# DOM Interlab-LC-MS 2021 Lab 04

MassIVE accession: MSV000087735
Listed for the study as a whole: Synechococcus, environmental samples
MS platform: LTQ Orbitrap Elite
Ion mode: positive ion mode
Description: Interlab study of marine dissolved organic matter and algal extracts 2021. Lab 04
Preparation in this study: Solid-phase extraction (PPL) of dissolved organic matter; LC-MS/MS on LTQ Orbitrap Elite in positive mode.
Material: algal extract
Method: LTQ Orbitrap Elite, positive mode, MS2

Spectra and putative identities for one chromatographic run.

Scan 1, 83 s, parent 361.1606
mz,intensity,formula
361.1615,100,precursor
346.1382,11,C14H22N2O8+•
331.1483,2,
328.1270,12,C14H20N2O7+•
316.1286,1,
315.1196,2,C13H19N2O7+ loss of C2H6O
301.1419,1,
297.1096,1,C13H17N2O6+ loss of C2H8O2
296.1011,4,C13H16N2O6+•
293.1163,2,
287.1272,2,
272.1117,1,
269.1141,11,C12H17N2O5+ loss of C3H8O3
268.1050,2,C12H16N2O5+•
244.1055,4,C10H16N2O5+•
223.1078,1,C11H15N2O3+ loss of C4H10O5
213.0870,1,C9H13N2O4+ loss of C6H12O4
184.0844,1,
ID: Ion C15H25N2O8+, likely [M+H]+ of C15H24N2O8; structure open. (p = 0.96)

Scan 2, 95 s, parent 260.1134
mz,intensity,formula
260.1135,100,precursor
245.0886,2,
242.1033,5,C11H16NO5+ loss of H2O
224.0924,9,C11H14NO4+ loss of 2 H2O
214.1081,28,C10H16NO4+ loss of CH2O2
212.0932,5,C10H14NO4+ loss of CH4O2
210.0760,4,C10H12NO4+ loss of CH6O2
200.0923,5,C9H14NO4+ loss of C2H4O2
186.0772,4,C8H12NO4+ loss of C3H6O2
184.0968,2,C9H14NO3+ loss of C2H4O3
182.0818,8,C9H12NO3+ loss of C2H6O3
180.0646,3,
160.0972,9,C7H14NO3+ loss of C4H4O3
154.0867,5,C8H12NO2+ loss of C3H6O4
152.0711,13,C8H10NO2+ loss of C3H8O4
150.0542,2,
125.0593,2,C7H9O2+ loss of C4H9NO4
90.0546,2,C3H8NO2+ loss of C8H10O4
ID: Ion C11H18NO6+, likely [M+H]+ of C11H17NO6; structure open. Likely class: Carboxylic acids and derivatives. (p = 0.95)

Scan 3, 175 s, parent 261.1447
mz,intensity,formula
244.1192,31,C11H18NO5+ loss of NH3
243.1129,8,
198.1129,34,C10H16NO3+ loss of CH5NO2
170.1170,7,C9H16NO2+ loss of C2H5NO3
132.1022,81,C6H14NO2+ loss of C5H7NO3
130.0501,23,C5H8NO3+ loss of C6H13NO2
86.0964,100,C5H12N+ loss of C6H9NO5
84.0443,27,C4H6NO+ loss of C7H15NO4
ID: C11H20N2O5, seen as [M+H]+. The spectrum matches gamma-Glutamylleucine, O=C(O)C(N)CCC(=O)NC(CC(C)C)C(=O)O (MSI level 2). No standard was run, so an isomer is possible.

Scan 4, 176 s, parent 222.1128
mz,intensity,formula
222.1131,100,precursor
204.1024,78,C12H14NO2+ loss of H2O
176.1071,31,C11H14NO+ loss of CH2O2
ID: Ion C12H16NO3+, likely [M+H]+ of C12H15NO3; structure open. (p = 0.88)

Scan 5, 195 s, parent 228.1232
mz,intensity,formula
228.1235,90,precursor
196.0986,8,
182.1180,100,C10H16NO2+ loss of CH2O2
168.1030,7,C9H14NO2+ loss of C2H4O2
154.0871,8,C8H12NO2+ loss of C3H6O2
150.0924,7,C9H12NO+ loss of C2H6O3
123.0810,5,C8H11O+ loss of C3H7NO3
122.0967,73,C8H12N+ loss of C3H6O4
95.0854,6,C7H11+ loss of C4H7NO4
ID: Ion C11H18NO4+, likely [M+H]+ of C11H17NO4; structure open. (p = 0.90).
Ranked candidates for C11H17NO4 [M+H]+: C=C(C)C1CNC(C(=O)O)C1CC(=O)OC (in silico): 15%; other: 85%

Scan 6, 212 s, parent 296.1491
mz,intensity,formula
296.1503,100,precursor
278.1393,4,C15H20NO4+ loss of H2O
254.1399,6,C13H20NO4+ loss of C2H2O
250.1447,39,C14H20NO3+ loss of CH2O2
238.1084,21,C12H16NO4+ loss of C3H6O
232.1339,2,C14H18NO2+ loss of CH2O2 + H2O
223.1329,4,C13H19O3+ loss of C2H3NO2
222.1131,3,C12H16NO3+ loss of C3H6O2
208.1345,10,C12H18NO2+ loss of C3H4O3
192.1022,9,C11H14NO2+ loss of C4H8O3
191.1072,14,C12H15O2+ loss of C3H7NO3
190.1232,5,C12H16NO+ loss of C3H6O4
186.0759,3,C8H12NO4+ loss of C7H10O
165.0916,20,C10H13O2+ loss of C5H9NO3
162.9818,2,
149.0967,16,C10H13O+ loss of C5H9NO4
132.0809,4,C9H10N+ loss of C6H12O5
90.9285,2,
ID: Ion C15H22NO5+, likely [M+H]+ of C15H21NO5; structure open. (p = 0.91)

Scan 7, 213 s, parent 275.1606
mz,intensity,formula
258.1340,28,C12H20NO5+ loss of NH3
257.1285,5,
212.1282,12,C11H18NO3+ loss of CH5NO2
198.1127,26,C10H16NO3+ loss of C2H7NO2
144.0659,62,C6H10NO3+ loss of C6H13NO2
132.1023,100,C6H14NO2+ loss of C6H9NO3
116.0707,8,C5H10NO2+ loss of C7H13NO3
86.0964,94,C5H12N+ loss of C7H11NO5
84.0443,45,C4H6NO+ loss of C8H17NO4
ID: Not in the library, but it fragments like gamma-Glutamylleucine (CC(C)CC(NC(=O)CCC(N)C(=O)O)C(=O)O) offset by +14.0157 = +CH2. Formula C12H22N2O5, [M+H]+. Most simply one more CH2 (methylated form or homolog), position undetermined.

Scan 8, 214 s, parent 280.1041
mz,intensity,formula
280.1046,100,precursor
262.1083,4,
248.0774,15,C10H10N5O3+ loss of CH4O
220.0837,67,C9H10N5O2+ loss of C2H4O2
206.0680,18,C8H8N5O2+ loss of C3H6O2
188.0574,58,C8H6N5O+ loss of C3H8O3
136.0622,32,C5H6N5+ loss of C6H8O4
113.0235,9,C5H5O3+ loss of C6H9N5O
ID: Ion C11H14N5O4+, likely [M+H]+ of C11H13N5O4; structure open. (p = 0.96).
Ranked candidates for C11H13N5O4 [M+H]+: COC(=O)CC(Nc1ncnc2nc[nH]c12)C(=O)OC (in silico): 17%; other: 83%

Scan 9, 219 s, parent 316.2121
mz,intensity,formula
316.2136,58,precursor
123.1170,28,C9H15+ loss of C7H15NO5
115.0387,5,C5H7O3+
102.0913,100,C5H12NO+
ID: Ion C16H30NO5+, likely [M+H]+ of C16H29NO5; structure open. (p = 0.91).
Ranked candidates for C16H29NO5 [M+H]+: COC(=O)CCC(=O)OCCN1C(C)(C)CC(O)CC1(C)C: 11%; CC1(C)CC(OC(=O)CCCC(=O)O)CC(C)(C)N1CCO (in silico): 3%; COC(=O)CCC(=O)OC1CC(C)(C)N(CCO)C(C)(C)C1 (in silico): 3%; other: 83%

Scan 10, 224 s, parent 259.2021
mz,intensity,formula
259.2024,93,precursor
242.1758,100,C13H24NO3+ loss of NH3
227.1762,10,C12H23N2O2+ loss of CH4O
146.1178,54,C7H16NO2+ loss of C6H11NO
129.0910,10,C7H13O2+ loss of C6H14N2O
114.0915,36,C6H12NO+ loss of C7H15NO2
ID: Ion C13H27N2O3+, likely [M+H]+ of C13H26N2O3; structure open. (p = 0.99).
Ranked candidates for C13H26N2O3 [M+H]+: methyl 6-(6-aminohexanoylamino)hexanoate, COC(=O)CCCCCNC(=O)CCCCCN (in silico): 21%; other: 79%

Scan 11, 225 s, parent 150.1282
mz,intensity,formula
150.1282,100,precursor
144.9607,4,
139.9817,7,
119.0858,94,C9H11+ loss of CH5N
116.9660,7,
105.9631,10,
91.0543,82,C7H7+ loss of C3H9N
ID: Ion formula C10H16N+; adduct and structure open. (p = 1.00)

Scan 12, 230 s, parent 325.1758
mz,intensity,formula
311.1591,18,
308.1515,12,C16H22NO5+ loss of NH3
308.1122,7,
280.1559,20,C15H22NO4+ loss of CH3NO
267.1695,9,
266.1395,100,C14H20NO4+ loss of C2H5NO
262.1455,6,C15H20NO3+ loss of CH5NO2
248.1289,27,C14H18NO3+ loss of C2H7NO2
230.1185,9,C14H16NO2+ loss of C2H9NO3
220.1329,27,C13H18NO2+ loss of C3H7NO3
212.0932,8,C10H14NO4+ loss of C6H11NO
203.1080,10,C13H15O2+ loss of C3H10N2O3
202.1251,8,
191.1085,7,
161.0963,10,C11H13O+ loss of C5H12N2O4
152.0715,13,C8H10NO2+ loss of C8H15NO3
126.0552,6,C6H8NO2+ loss of C10H17NO3
88.0392,19,C3H6NO2+
ID: Tentative composition C16H25N2O5+. (p = 0.61)
